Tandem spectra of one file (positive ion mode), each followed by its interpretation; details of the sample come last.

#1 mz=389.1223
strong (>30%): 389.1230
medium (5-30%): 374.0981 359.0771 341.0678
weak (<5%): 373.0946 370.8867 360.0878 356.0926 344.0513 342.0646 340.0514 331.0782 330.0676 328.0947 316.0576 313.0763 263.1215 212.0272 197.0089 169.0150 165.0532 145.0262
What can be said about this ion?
[M+H]+ of C20H20O8: 5-Demethylnobiletin, COc1ccc(-c2cc(=O)c3c(O)c(OC)c(OC)c(OC)c3o2)cc1OC, or an isomer much like it. Class: Flavonoids. Retention time: 362 s.
Assigned peaks: 165.0532 = C9H9O3+; 197.0089 = C8H5O6+; 331.0782 = C17H15O7+; 341.0678 = C18H13O7+; 359.0771 = C18H15O8+; 373.0946 = C19H17O8+; 389.1230 = C20H21O8+ precursor
Candidates for C20H20O8 [M+H]+, with the chance of each: 5-Demethylnobiletin, COc1ccc(-c2cc(=O)c3c(O)c(OC)c(OC)c(OC)c3o2)cc1OC, p=0.39; UNII-8YB4C23QVN, COc1ccc(-c2cc(=O)c3c(OC)c(OC)c(O)c(OC)c3o2)cc1OC, p=0.07; other, p=0.54

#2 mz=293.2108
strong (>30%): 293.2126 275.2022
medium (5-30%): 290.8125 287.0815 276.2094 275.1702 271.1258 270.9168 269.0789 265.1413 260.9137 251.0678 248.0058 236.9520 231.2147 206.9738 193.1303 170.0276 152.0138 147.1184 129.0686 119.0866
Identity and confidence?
The ion is C18H29O3+. Retention time: 389 s.
Assigned peaks: 119.0866 = C9H11+; 129.0686 = C10H9+; 275.2022 = C18H27O2+; 293.2126 = C18H29O3+ precursor

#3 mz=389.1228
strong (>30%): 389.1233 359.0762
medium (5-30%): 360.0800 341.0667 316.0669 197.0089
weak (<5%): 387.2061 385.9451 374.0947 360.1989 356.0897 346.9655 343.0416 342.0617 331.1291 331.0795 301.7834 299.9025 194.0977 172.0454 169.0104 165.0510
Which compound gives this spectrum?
Ion C20H21O8+, likely [M+H]+ of C20H20O8; structure open. Class: Flavonoids. Retention time: 359 s.
Assigned peaks: 197.0089 = C8H5O6+; 331.0795 = C17H15O7+; 341.0667 = C18H13O7+; 359.0762 = C18H15O8+; 389.1233 = C20H21O8+ precursor
Candidates for C20H20O8 [M+H]+, with the chance of each: UNII-8YB4C23QVN, COc1ccc(-c2cc(=O)c3c(OC)c(OC)c(O)c(OC)c3o2)cc1OC, p=0.20; 5-Demethylnobiletin, COc1ccc(-c2cc(=O)c3c(O)c(OC)c(OC)c(OC)c3o2)cc1OC, p=0.06; other, p=0.74

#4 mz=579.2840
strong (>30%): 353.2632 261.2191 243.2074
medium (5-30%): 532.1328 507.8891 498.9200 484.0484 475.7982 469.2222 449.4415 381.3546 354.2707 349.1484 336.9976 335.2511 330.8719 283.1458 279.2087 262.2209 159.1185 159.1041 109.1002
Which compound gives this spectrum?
No annotation. Retention time: 392 s.

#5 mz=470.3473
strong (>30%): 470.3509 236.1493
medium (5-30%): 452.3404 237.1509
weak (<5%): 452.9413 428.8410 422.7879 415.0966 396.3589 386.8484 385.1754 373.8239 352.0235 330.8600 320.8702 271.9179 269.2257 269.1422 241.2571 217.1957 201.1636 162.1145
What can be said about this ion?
The ion is C26H48NO6+. Retention time: 389 s.
Assigned peaks: 201.1636 = C15H21+; 217.1957 = C16H25+; 236.1493 = C10H22NO5+; 452.3404 = C26H46NO5+; 470.3509 = C26H48NO6+ precursor

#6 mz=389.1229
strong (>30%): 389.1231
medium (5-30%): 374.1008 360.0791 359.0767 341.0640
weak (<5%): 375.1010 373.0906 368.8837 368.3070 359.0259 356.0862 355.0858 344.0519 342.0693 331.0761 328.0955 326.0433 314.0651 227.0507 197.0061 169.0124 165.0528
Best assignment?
[M+H]+ of C20H20O8. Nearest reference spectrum 5-Demethylnobiletin, COc1ccc(-c2cc(=O)c3c(O)c(OC)c(OC)c(OC)c3o2)cc1OC; the fit is partial, so an isomer is as likely. Class: Phenylpropanoids and polyketides > Flavonoids. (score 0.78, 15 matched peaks). Retention time: 359 s.
Assigned peaks: 169.0124 = C7H5O5+; 197.0061 = C8H5O6+; 341.0640 = C18H13O7+; 359.0767 = C18H15O8+; 373.0906 = C19H17O8+; 389.1231 = C20H21O8+ precursor

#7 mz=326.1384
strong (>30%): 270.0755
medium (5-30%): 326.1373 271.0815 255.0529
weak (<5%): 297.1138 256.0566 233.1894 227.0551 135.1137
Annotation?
The ion is C19H20NO4+. Retention time: 371 s.
Assigned peaks: 270.0755 = C15H12NO4+; 326.1373 = C19H20NO4+ precursor
Candidates for C19H19NO4 [M+H]+, with the chance of each: Junosine, CC(C)=CCc1c(O)cc2c(c1O)c(=O)c1cccc(O)c1n2C, p=0.22; Buxifoliadine C, COc1cc2[nH]c3c(O)cccc3c(=O)c2c(O)c1CC=C(C)C, p=0.10; Glycocitrine-I, CC(C)=CCc1c(O)cc(O)c2c(=O)c3cccc(O)c3n(C)c12, p=0.06; other, p=0.62

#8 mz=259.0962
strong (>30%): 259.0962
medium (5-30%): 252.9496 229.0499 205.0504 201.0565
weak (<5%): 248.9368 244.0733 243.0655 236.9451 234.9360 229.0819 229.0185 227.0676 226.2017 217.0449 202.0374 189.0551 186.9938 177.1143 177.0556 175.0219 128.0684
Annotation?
The ion is C15H15O4+. Retention time: 358 s.
Assigned peaks: 177.0556 = C10H9O3+; 189.0551 = C11H9O3+; 205.0504 = C11H9O4+; 229.0499 = C13H9O4+; 243.0655 = C14H11O4+; 259.0962 = C15H15O4+ precursor

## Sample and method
Organism: Citrus sinensis
Mass spectrometer: maXis 4G
Preparation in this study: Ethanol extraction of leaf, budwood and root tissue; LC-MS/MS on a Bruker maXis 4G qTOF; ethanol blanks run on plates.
Strain: Hamlin scion
Disease rating: 3.5
Genotype: rootstock Swingle
Health: Sick
Material: Budwood
Setting: orchard grove
Extract: ethanol
Title: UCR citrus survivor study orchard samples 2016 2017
